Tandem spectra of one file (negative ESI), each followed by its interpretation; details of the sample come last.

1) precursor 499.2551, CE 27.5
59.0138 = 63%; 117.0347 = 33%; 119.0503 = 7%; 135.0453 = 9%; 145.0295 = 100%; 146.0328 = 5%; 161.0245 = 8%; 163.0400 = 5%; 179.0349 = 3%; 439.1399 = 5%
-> Formula C25H40O10 ([M-H]-), rings plus double bonds: 6. No structure assigned.
Peak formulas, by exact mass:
59.0138: C2H3O2-
117.0347: C8H5O-
119.0503: C8H7O-
135.0453: C8H7O2-
145.0295: C9H5O2-
161.0245: C9H5O3-
163.0400: C9H7O3-

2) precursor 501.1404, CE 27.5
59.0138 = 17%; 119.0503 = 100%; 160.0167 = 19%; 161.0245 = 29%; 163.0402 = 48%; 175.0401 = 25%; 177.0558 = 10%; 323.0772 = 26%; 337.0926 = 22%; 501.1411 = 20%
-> The ion is C25H25O11-. (p = 1.00).
Peak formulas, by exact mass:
59.0138: C2H3O2-
119.0503: C8H7O-
161.0245: C9H5O3-
163.0402: C9H7O3-
175.0401: C10H7O3-
177.0558: C10H9O3-
323.0772: C15H15O8-
501.1411: C25H25O11- (precursor)

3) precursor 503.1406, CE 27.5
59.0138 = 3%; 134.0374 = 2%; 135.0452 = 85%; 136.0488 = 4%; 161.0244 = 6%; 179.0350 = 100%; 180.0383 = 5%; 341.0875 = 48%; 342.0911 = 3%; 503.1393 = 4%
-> Likely formula C21H28O14 ([M-H]-, ion C21H27O14-). Class: Organooxygen compounds. (p = 1.00).
Peak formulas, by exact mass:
135.0452: C8H7O2-
161.0244: C9H5O3-
179.0350: C9H7O4-
503.1393: C21H27O14- (precursor)
Chance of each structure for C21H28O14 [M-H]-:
O=C(O)C=Cc1ccc(OC2OC(CO)C(O)C(O)C2O)c(OC2OC(CO)C(O)C(O)C2O)c1 (in silico) (0.20)
O=C(C=Cc1ccc(OC2OC(CO)C(O)C(O)C2O)c(O)c1)OC1OC(CO)C(O)C(O)C1O (0.04)
none of these (0.76)

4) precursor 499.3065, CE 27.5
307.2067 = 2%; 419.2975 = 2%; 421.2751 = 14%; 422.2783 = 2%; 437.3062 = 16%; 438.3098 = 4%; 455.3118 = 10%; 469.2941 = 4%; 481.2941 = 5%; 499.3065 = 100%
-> The ion is C30H43O6-. (p = 0.96).
Peak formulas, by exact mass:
307.2067: C22H27O-
419.2975: C29H39O2- (CH4O4 lost)
421.2751: C28H37O3- (C2H6O3 lost)
437.3062: C29H41O3- (CH2O3 lost)
499.3065: C30H43O6- (precursor)

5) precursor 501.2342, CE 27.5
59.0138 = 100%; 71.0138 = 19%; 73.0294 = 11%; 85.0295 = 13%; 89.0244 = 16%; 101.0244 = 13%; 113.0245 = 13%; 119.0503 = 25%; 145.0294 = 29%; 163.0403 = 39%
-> The ion is C24H37O11-. (p = 0.99).
Peak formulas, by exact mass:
59.0138: C2H3O2-
71.0138: C3H3O2-
73.0294: C3H5O2-
85.0295: C4H5O2-
89.0244: C3H5O3-
101.0244: C4H5O3-
113.0245: C5H5O3-
119.0503: C8H7O-
145.0294: C9H5O2-
163.0403: C9H7O3-

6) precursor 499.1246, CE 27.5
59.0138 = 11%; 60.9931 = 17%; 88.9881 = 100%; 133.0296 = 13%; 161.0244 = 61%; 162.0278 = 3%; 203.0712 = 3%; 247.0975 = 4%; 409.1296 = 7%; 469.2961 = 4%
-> Ion C25H23O11-; neutral C25H24O11, RDBE 14; structure open.
Peak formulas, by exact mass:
59.0138: C2H3O2-
60.9931: CHO3-
88.9881: C2HO4-
133.0296: C8H5O2-
161.0244: C9H5O3-
247.0975: C14H15O4-
409.1296: C23H21O7- (C2H2O4 lost)

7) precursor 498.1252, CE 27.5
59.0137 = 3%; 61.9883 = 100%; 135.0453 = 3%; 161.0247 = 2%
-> The ion is best explained as C21H24NO13-.

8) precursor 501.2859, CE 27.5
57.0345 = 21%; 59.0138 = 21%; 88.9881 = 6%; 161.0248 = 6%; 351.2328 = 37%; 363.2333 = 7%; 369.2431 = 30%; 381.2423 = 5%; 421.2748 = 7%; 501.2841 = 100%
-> Likely formula C29H42O7 ([M-H]-, ion C29H41O7-). (p = 0.97).
Peak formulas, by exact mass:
57.0345: C3H5O-
59.0138: C2H3O2-
88.9881: C2HO4-
161.0248: C9H5O3-
351.2328: C24H31O2-
363.2333: C25H31O2-
421.2748: C28H37O3- (CH4O4 lost)
501.2841: C29H41O7- (precursor)

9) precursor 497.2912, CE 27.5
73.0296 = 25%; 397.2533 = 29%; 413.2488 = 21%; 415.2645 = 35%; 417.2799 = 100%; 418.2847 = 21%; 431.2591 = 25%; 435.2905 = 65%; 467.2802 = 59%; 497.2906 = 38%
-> The ion is C30H41O6-. (p = 0.99).
Peak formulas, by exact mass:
73.0296: C3H5O2-
413.2488: C29H33O2- (CH8O4 lost)
415.2645: C29H35O2- (CH6O4 lost)
417.2799: C29H37O2- (CH4O4 lost)
431.2591: C29H35O3- (CH6O3 lost)
435.2905: C29H39O3- (CH2O3 lost)
467.2802: C29H39O5- (CH2O lost)
497.2906: C30H41O6- (precursor)

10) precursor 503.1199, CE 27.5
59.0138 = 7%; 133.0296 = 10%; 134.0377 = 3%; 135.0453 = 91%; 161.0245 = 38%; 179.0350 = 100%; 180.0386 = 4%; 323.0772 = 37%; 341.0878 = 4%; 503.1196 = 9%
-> The ion is C24H23O12-. Class: Cinnamic acids and derivatives. (p = 1.00).
Peak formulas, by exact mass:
59.0138: C2H3O2-
133.0296: C8H5O2-
135.0453: C8H7O2-
161.0245: C9H5O3-
179.0350: C9H7O4-
323.0772: C15H15O8-
503.1196: C24H23O12- (precursor)

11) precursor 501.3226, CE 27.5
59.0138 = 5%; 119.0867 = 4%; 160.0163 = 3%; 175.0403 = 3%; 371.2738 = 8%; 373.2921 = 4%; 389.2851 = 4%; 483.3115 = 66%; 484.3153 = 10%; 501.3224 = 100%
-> The ion is C30H45O6-. (p = 1.00).
Peak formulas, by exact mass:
59.0138: C2H3O2-
119.0867: C9H11-
175.0403: C10H7O3-
373.2921: C28H37-
389.2851: C28H37O-
483.3115: C30H43O5- (H2O lost)
501.3224: C30H45O6- (precursor)

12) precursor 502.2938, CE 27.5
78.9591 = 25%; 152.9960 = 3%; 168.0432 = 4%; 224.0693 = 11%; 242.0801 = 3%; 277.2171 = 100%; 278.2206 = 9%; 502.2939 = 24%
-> Likely formula C25H46NO7P ([M-H]-, ion C25H45NO7P-). (p = 0.99).
Peak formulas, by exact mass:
78.9591: O3P-
224.0693: C7H15NO5P-
277.2171: C18H29O2-
502.2939: C25H45NO7P- (precursor)
Chance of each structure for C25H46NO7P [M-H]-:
CCC=CCC=CCC=CCCCCCCCC(=O)OCC(O)COP(=O)(O)OCCN(C)C (0.43)
none of these (0.57)

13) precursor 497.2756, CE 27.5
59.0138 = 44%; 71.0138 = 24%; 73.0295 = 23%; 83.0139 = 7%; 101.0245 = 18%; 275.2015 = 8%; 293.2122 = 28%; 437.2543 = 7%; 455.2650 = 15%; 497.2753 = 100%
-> The ion is C26H41O9-. (p = 0.98).
Peak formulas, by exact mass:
59.0138: C2H3O2-
71.0138: C3H3O2-
73.0295: C3H5O2-
83.0139: C4H3O2-
101.0245: C4H5O3-
275.2015: C18H27O2-
293.2122: C18H29O3-
437.2543: C24H37O7- (C2H4O2 lost)
455.2650: C24H39O8- (C2H2O lost)
497.2753: C26H41O9- (precursor)

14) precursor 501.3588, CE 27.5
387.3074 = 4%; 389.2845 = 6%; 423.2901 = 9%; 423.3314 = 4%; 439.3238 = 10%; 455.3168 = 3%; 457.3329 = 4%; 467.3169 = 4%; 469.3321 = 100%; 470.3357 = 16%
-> Likely formula C31H50O5 ([M-H]-, ion C31H49O5-). Class: Prenol lipids. (p = 0.96).
Peak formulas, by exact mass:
387.3074: C29H39-
439.3238: C29H43O3- (C2H6O2 lost)
457.3329: C29H45O4- (C2H4O lost)
469.3321: C30H45O4- (CH4O lost)

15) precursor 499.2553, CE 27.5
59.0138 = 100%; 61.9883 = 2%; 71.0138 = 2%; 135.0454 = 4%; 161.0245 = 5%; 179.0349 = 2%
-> Formula only (level 4): C25H40O10, [M-H]-.
Peak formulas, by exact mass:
59.0138: C2H3O2-
161.0245: C9H5O3-

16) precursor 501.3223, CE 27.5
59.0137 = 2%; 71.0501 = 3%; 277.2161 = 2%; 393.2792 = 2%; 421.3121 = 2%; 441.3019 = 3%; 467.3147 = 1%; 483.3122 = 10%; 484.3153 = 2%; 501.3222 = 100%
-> The ion is C30H45O6-. (p = 1.00).
Peak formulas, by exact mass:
59.0137: C2H3O2-
71.0501: C4H7O-
421.3121: C29H41O2- (CH4O4 lost)
441.3019: C28H41O4- (C2H4O2 lost)
483.3122: C30H43O5- (H2O lost)
501.3222: C30H45O6- (precursor)

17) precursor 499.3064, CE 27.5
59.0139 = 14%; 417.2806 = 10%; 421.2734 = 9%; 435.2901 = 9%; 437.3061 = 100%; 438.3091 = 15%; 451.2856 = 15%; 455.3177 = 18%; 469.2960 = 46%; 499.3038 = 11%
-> The ion is C30H43O6-. (p = 0.99).
Peak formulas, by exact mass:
59.0139: C2H3O2-
417.2806: C29H37O2- (CH6O4 lost)
437.3061: C29H41O3- (CH2O3 lost)
451.2856: C29H39O4- (CH4O2 lost)
455.3177: C29H43O4- (CO2 lost)
469.2960: C29H41O5- (CH2O lost)
499.3038: C30H43O6- (precursor)

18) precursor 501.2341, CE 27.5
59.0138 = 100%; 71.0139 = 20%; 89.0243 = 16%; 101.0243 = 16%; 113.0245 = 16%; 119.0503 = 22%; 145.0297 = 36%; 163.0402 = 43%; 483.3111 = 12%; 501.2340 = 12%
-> The ion is C24H37O11-. (p = 0.99).
Peak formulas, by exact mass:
59.0138: C2H3O2-
71.0139: C3H3O2-
89.0243: C3H5O3-
101.0243: C4H5O3-
113.0245: C5H5O3-
119.0503: C8H7O-
145.0297: C9H5O2-
163.0402: C9H7O3-
501.2340: C24H37O11- (precursor)

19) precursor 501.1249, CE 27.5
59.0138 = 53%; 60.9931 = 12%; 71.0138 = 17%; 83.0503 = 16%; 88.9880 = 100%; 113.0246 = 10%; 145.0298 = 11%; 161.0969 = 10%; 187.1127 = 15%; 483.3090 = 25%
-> Ion formula probably C21H25O14-. (p = 0.81).
Peak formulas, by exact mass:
59.0138: C2H3O2-
60.9931: CHO3-
71.0138: C3H3O2-
83.0503: C5H7O-
88.9880: C2HO4-
113.0246: C5H5O3-
145.0298: C9H5O2-
161.0969: C11H13O-
187.1127: C13H15O-

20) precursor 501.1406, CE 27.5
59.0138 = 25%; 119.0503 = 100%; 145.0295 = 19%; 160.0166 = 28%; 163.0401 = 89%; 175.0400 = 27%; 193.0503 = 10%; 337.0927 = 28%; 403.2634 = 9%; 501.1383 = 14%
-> The ion is C25H25O11-. (p = 1.00).
Peak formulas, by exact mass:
59.0138: C2H3O2-
119.0503: C8H7O-
145.0295: C9H5O2-
163.0401: C9H7O3-
175.0400: C10H7O3-
193.0503: C10H9O4-
337.0927: C16H17O8-
501.1383: C25H25O11- (precursor)

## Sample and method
Study organism: Perilla frutescens
Acquired on: Q Exactive
Title: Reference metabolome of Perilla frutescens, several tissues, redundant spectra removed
